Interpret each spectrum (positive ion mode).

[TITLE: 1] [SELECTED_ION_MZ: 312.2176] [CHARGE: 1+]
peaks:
58.911:33 60.081:82(C3H10N+) 60.913:41 62.972:31 67.055:42(C5H7+)
81.070:115(C6H9+) 85.029:999(C4H5O2+) 86.032:46 90.977:80 93.070:51(C7H9+)
99.044:54(C5H7O2+) 123.081:45(C8H11O+ (loss of C9H19NO3)) 123.117:339(C9H15+ (loss of C8H15NO4)) 124.120:52 151.113:62(C10H15O+ (loss of C7H15NO3))
155.032:97 159.065:66(C7H11O4+ (loss of C10H19N)) 169.124:42(C10H17O2+ (loss of C7H13NO2)) 184.967:42 248.901:91
253.144:192(C14H21O4+ (loss of C3H9N)) 287.973:52 312.217:659(C17H30NO4+ (precursor))
END
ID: Fragments are those of a acylcarnitine. Mass fits CAR 10:2, C17H29NO4, as [M+H]+. Double-bond position and branching are not determined. tR 3.3 min.

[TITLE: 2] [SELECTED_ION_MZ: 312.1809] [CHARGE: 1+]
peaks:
66.025:57 75.086:52 91.054:170(C7H7+) 97.029:238(C5H5O2+) 115.039:87(C5H7O3+ (loss of C11H19NO2))
127.039:108(C6H7O3+ (loss of C10H19NO2)) 133.102:130(C10H13+ (loss of C6H13NO5)) 144.066:432(C6H10NO3+ (loss of C10H16O2)) 162.076:999(C6H12NO4+ (loss of C10H14O)) 163.080:69
294.170:585(C16H24NO4+ (loss of H2O)) 295.174:117 297.156:67 312.181:360(C16H26NO5+ (precursor))
END
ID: Likely formula C16H25NO5 ([M+H]+, ion C16H26NO5+). Estimated probability 0.87. tR 2.2 min.
Possible structures for C16H25NO5 [M+H]+ (probability): CCC(Cc1ccccc1)NCC(=O)C(O)C(O)C(O)CO (in silico) (9%); CC(NCC(=O)C(O)C(O)C(O)CO)C(C)c1ccccc1 (in silico) (3%); none of these (88%)

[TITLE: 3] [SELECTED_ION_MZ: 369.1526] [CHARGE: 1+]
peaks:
59.050:28 90.977:36 91.892:29 117.055:51(C5H9O3+) 163.001:29
181.011:32 193.121:868(C10H18NaO2+ (loss of C6H8O6)) 194.124:81 199.022:131(C6H8NaO6+ (loss of C10H18O2)) 261.193:29
269.183:28 356.943:29 369.153:999(C16H26NaO8+ (precursor))
END
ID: Likely formula C16H26O8 ([M+Na]+, ion C16H26NaO8+). Estimated probability 0.93. tR 3.0 min.

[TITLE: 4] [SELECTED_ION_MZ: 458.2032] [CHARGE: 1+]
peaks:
57.958:40 66.079:39 70.065:39 85.065:43(C5H9O+) 86.971:38
102.092:126 107.933:39 127.076:64(C7H11O2+) 132.835:40 151.076:999(C9H11O2+)
151.121:41 152.079:83 229.123:58(C15H17O2+) 247.133:374(C15H19O3+) 248.136:70
END
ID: Likely formula C21H28O10 ([M+NH4]+, ion C21H32NO10+). Estimated probability 0.95. tR 2.9 min.
Possible structures for C21H28O10 [M+NH4]+ (probability): gamma-CEHC glucuronide, Cc1c(OC2OC(C(=O)O)C(O)C(O)C2O)cc2c(c1C)OC(C)(CCC(=O)O)CC2 (45%); none of these (55%)

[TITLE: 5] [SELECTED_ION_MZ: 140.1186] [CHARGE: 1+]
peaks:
55.055:38 56.050:100(C3H6N+ (loss of C4H8N2)) 57.045:66(C2H5N2+ (loss of C5H9N)) 58.029:60 58.066:135(C3H8N+ (loss of C4H6N2))
59.061:108(C2H7N2+ (loss of C5H7N)) 60.045:31 69.045:69(C3H5N2+ (loss of C4H9N)) 70.066:89(C4H8N+ (loss of C3H6N2)) 71.061:64(C3H7N2+ (loss of C4H7N))
72.081:43(C4H10N+ (loss of C3H4N2)) 74.097:54(C4H12N+ (loss of C3H2N2)) 81.045:105(C4H5N2+ (loss of C3H9N)) 82.065:230(C5H8N+ (loss of C2H6N2)) 83.061:47(C4H7N2+ (loss of C3H7N))
95.061:390(C5H7N2+ (loss of C2H7N)) 96.081:36 97.076:129(C5H9N2+ (loss of C2H5N)) 98.071:999(C4H8N3+ (loss of C3H6)) 98.097:169(C6H12N+ (loss of CH2N2))
99.055:109 99.075:76 99.092:516(C5H11N2+ (loss of C2H3N)) 100.051:109 100.076:45
100.087:31 108.068:101(C6H8N2+•) 111.092:40 116.972:90 122.072:415
123.075:31 123.092:106(C7H11N2+ (loss of NH3)) 140.119:240(C7H14N3+ (precursor))
END
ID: Composition C7H14N3+; not identified further. Estimated probability 0.94. tR 8.2 min.

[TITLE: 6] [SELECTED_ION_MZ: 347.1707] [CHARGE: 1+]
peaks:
65.000:33 80.948:271 81.070:65(C6H9+) 82.945:95 85.029:31
90.977:74 91.892:33 93.070:188(C7H9+) 95.086:82(C7H11+) 103.039:36
107.086:304(C8H11+) 113.024:37 135.117:999(C10H15+) 136.121:85 137.133:47(C10H17+)
141.019:332(C6H5O4+) 153.128:759(C10H17O+ (loss of C6H10O7)) 154.131:64 171.138:74(C10H19O2+ (loss of C6H8O6)) 230.170:30
265.144:48(C15H21O4+ (loss of CH6O4)) 311.149:49(C16H23O6+ (loss of 2 H2O)) 312.154:30
END
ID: Composition C16H27O8+; not identified further. Estimated probability 1.00. tR 3.0 min.

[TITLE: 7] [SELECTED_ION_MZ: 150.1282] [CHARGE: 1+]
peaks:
91.054:999(C7H7+ (loss of C3H9N)) 92.058:73 100.025:66 105.070:54(C8H9+ (loss of C2H7N)) 110.009:32
128.020:154 133.102:394(C10H13+ (loss of NH3)) 134.105:47
END
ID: Composition C10H16N+; not identified further. Class: Benzene and substituted derivatives. Estimated probability 1.00. tR 2.1 min.

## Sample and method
Species: Homo sapiens
Instrument: Q Exactive
Material: serum
Project: U19 T1000 Serum Untargeted Metabolomics
